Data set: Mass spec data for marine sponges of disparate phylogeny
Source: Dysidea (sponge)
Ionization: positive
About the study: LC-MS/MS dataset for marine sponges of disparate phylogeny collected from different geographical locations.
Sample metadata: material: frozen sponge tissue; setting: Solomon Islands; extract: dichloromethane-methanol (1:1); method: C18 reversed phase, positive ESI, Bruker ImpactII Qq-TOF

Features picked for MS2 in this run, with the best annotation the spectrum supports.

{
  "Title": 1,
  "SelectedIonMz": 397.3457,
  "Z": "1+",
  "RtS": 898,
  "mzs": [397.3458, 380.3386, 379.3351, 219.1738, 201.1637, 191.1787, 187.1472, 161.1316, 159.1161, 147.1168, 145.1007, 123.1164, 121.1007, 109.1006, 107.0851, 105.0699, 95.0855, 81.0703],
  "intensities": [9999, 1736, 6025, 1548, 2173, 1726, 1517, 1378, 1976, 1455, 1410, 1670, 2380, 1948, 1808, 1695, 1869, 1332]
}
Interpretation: The ion is C28H45O+. Likely class: Steroids and steroid derivatives.

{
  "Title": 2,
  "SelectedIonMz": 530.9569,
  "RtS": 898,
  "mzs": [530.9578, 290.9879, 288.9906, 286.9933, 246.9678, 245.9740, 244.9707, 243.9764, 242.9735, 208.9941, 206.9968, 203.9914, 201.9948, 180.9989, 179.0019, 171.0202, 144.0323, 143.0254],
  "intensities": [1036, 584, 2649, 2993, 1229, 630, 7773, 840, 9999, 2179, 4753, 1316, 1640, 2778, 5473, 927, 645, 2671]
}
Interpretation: No confident match or formula.

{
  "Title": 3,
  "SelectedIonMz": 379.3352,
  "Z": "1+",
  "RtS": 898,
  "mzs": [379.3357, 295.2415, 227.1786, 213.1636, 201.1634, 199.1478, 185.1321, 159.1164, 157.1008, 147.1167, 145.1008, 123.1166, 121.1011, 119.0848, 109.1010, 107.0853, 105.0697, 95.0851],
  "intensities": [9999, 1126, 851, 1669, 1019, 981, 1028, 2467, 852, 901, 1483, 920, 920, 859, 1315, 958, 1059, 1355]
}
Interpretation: The ion is C28H43+. Likely class: Steroids and steroid derivatives.

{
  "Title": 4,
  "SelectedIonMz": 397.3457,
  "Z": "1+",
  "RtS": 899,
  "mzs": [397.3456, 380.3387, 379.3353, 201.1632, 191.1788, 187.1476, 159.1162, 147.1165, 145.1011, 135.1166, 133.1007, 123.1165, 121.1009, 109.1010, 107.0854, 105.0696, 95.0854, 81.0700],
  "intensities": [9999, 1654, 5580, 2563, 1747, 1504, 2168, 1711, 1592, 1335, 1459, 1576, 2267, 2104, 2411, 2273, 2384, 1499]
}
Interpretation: The ion is C28H45O+. Likely class: Steroids and steroid derivatives.

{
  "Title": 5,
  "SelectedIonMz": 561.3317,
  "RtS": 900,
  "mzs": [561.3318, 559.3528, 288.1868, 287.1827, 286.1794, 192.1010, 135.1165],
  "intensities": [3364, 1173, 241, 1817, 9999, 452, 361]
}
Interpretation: Unknown.

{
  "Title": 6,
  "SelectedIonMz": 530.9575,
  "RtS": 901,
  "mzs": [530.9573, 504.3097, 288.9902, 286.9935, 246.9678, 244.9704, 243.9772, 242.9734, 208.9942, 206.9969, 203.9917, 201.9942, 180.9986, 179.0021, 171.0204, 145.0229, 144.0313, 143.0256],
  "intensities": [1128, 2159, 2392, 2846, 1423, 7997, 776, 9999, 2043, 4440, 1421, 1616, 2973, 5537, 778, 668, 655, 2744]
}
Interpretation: Not annotated.

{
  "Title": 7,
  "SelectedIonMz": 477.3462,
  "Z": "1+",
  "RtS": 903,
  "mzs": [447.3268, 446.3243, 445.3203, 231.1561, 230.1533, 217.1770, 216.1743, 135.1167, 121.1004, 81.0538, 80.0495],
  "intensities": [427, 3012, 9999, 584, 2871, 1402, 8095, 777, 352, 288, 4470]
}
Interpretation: Peaks explained: 445.3203 C30H41N2O+, 230.1533 C15H20NO+, 216.1743 C15H22N+, 80.0495 C5H6N+. The ion is C31H45N2O2+.

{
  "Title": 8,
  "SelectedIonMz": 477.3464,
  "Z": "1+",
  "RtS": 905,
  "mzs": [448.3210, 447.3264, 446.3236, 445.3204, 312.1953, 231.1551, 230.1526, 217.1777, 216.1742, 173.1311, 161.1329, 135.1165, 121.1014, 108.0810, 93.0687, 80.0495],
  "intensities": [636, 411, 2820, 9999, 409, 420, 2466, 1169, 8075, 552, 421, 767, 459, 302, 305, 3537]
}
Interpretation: The ion is C31H45N2O2+.

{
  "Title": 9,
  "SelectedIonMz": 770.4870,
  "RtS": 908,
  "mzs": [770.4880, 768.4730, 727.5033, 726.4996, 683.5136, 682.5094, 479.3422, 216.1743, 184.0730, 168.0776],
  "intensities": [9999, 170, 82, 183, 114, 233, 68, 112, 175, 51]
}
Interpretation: Not annotated.

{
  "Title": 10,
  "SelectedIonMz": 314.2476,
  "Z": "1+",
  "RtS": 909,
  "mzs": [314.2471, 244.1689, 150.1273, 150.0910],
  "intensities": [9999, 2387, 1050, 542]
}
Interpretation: The ion is C21H32NO+.

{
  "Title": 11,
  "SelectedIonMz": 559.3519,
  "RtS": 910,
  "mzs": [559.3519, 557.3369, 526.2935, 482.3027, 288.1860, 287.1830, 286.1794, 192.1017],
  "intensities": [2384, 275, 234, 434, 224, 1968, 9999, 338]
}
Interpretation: Unknown.

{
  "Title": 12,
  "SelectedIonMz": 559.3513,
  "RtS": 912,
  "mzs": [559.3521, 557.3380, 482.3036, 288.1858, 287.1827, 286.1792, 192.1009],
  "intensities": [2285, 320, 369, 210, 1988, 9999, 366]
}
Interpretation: No confident match or formula.

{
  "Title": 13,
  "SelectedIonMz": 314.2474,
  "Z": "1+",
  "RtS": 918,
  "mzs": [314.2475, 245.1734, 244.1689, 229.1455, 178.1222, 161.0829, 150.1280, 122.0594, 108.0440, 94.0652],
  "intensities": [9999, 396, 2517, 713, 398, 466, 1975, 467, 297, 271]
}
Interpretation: Ion C21H32NO+, likely [M+H]+ of C21H31NO; structure open.
Candidates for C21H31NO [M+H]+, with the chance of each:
CCCCCc1cc(N)c2c(c1)OC(C)(C)C1CCC(C)=CC21: 0.13
not listed: 0.87

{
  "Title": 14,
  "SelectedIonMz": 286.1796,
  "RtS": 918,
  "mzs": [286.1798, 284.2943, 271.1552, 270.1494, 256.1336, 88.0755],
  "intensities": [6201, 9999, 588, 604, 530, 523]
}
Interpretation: Unknown.

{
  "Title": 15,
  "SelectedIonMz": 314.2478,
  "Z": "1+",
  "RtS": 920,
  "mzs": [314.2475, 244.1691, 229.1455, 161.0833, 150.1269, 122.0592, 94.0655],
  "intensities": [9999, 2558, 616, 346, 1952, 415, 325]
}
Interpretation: Ion C21H32NO+, likely [M+H]+ of C21H31NO; structure open.
Candidates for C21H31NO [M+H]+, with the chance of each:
CCCCCc1cc(N)c2c(c1)OC(C)(C)C1CCC(C)=CC21: 0.13
not listed: 0.87

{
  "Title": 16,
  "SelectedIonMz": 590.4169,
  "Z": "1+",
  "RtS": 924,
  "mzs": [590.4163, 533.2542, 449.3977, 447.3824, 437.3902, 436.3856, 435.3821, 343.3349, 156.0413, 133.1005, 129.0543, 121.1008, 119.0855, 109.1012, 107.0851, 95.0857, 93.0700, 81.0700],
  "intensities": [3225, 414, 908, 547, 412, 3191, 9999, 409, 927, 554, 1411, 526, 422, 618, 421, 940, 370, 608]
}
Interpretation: Assigned ions: 435.3821 C28H51O3+, 156.0413 C3H11NO4P+, 129.0543 C6H9O3+, 95.0857 C7H11+. The ion is C31H61NO7P+. Likely class: Glycerophospholipids.

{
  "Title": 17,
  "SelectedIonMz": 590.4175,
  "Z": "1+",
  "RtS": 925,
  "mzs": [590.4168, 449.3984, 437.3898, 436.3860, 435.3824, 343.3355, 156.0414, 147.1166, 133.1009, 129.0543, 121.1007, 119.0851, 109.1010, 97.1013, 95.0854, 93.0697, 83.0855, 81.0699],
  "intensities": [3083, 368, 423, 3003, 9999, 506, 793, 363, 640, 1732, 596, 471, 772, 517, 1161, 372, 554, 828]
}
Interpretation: The ion is C31H61NO7P+.

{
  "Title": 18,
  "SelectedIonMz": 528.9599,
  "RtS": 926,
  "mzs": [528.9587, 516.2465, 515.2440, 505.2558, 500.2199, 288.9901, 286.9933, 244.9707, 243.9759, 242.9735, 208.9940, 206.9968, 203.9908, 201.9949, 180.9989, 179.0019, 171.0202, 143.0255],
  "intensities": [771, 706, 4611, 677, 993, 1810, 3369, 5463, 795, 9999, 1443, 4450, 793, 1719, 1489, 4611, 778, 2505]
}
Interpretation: No confident match or formula.

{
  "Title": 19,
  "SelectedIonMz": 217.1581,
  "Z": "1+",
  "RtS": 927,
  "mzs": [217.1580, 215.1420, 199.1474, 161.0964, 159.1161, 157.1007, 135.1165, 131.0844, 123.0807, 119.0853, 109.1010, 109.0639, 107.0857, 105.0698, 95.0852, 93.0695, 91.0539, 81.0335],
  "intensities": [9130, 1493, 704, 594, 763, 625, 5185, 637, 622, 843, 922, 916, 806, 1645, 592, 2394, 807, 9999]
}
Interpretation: The ion is C15H21O+.

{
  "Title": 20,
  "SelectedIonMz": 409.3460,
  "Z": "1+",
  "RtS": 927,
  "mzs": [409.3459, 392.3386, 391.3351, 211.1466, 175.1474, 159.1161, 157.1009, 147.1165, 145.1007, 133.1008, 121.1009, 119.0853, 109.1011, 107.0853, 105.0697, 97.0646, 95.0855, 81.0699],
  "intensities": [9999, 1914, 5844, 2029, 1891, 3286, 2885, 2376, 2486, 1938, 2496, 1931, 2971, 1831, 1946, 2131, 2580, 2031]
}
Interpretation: Ion formula probably C29H45O+. Likely class: Steroids and steroid derivatives.

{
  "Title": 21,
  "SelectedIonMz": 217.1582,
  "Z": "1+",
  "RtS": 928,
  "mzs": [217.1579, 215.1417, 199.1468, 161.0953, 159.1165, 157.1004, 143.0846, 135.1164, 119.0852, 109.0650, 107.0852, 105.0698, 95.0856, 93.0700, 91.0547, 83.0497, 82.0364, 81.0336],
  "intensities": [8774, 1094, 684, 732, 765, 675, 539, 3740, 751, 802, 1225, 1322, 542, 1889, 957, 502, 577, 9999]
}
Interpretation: Peaks explained: 105.0698 C8H9+, 93.0700 C7H9+, 81.0336 C5H5O+. The ion is C15H21O+.

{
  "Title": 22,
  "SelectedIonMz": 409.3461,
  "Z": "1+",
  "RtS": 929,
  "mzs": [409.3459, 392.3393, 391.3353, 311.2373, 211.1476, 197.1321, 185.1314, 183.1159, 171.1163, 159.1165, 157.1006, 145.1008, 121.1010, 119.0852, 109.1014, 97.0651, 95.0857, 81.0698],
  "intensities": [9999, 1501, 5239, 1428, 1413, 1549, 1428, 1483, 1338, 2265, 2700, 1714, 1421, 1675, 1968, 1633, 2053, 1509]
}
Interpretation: Ion formula probably C29H45O+. Likely class: Steroids and steroid derivatives.

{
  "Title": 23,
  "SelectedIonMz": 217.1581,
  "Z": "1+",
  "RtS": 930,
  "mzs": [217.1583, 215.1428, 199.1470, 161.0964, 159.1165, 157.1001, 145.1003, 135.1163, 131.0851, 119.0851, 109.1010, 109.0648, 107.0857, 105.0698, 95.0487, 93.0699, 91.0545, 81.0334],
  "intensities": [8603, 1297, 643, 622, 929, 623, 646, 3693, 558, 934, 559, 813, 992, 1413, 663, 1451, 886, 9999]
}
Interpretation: The ion is C15H21O+.

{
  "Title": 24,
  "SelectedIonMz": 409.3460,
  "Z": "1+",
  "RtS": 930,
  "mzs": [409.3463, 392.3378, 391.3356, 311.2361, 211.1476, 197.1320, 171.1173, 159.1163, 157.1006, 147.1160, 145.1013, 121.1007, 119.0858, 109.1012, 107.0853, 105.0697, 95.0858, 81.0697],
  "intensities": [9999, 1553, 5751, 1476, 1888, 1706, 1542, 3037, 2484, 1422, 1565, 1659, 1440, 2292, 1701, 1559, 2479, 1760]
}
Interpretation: Ion formula probably C29H45O+. Likely class: Steroids and steroid derivatives.

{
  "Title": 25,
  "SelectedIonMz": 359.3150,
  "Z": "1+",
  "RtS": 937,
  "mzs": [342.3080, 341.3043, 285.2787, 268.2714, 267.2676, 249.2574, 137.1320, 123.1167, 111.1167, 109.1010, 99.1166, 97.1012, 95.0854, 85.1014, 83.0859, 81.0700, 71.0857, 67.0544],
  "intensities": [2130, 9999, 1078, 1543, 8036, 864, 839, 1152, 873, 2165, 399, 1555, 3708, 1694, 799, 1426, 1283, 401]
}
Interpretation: Tentative: MG 18:0 (C21H42O4, [M+H]+). Branching and the place of the chain on the backbone are not determined. Belongs to monoacylglycerol.

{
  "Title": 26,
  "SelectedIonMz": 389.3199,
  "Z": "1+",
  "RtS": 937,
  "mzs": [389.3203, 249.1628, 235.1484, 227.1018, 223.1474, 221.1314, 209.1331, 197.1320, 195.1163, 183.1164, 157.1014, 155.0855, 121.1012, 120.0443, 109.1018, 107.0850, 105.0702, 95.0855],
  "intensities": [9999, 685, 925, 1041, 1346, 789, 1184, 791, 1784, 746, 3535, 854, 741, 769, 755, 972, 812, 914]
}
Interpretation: Ion formula probably C29H41+. Another ion of the same compound would help confirm this.

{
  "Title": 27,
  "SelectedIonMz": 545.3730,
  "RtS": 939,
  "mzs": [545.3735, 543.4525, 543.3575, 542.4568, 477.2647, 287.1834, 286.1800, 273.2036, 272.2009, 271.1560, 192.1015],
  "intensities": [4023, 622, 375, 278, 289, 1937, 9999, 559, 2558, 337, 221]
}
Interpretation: No confident match or formula.

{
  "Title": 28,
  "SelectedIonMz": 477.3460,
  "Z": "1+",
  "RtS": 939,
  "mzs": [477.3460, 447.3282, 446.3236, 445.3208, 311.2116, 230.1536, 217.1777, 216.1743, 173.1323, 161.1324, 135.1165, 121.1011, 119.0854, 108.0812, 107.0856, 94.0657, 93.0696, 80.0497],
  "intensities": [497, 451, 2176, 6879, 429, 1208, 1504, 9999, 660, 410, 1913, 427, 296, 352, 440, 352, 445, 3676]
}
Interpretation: The ion is C31H45N2O2+.

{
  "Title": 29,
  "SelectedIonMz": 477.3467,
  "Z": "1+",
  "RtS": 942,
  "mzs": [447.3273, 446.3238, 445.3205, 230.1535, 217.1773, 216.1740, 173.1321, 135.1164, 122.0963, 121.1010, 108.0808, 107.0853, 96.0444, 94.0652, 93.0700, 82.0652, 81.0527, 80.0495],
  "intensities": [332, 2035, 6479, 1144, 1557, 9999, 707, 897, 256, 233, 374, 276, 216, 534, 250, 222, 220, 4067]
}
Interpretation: Assigned ions: 445.3205 C30H41N2O+, 230.1535 C15H20NO+, 216.1740 C15H22N+, 80.0495 C5H6N+. The ion is C31H45N2O2+.
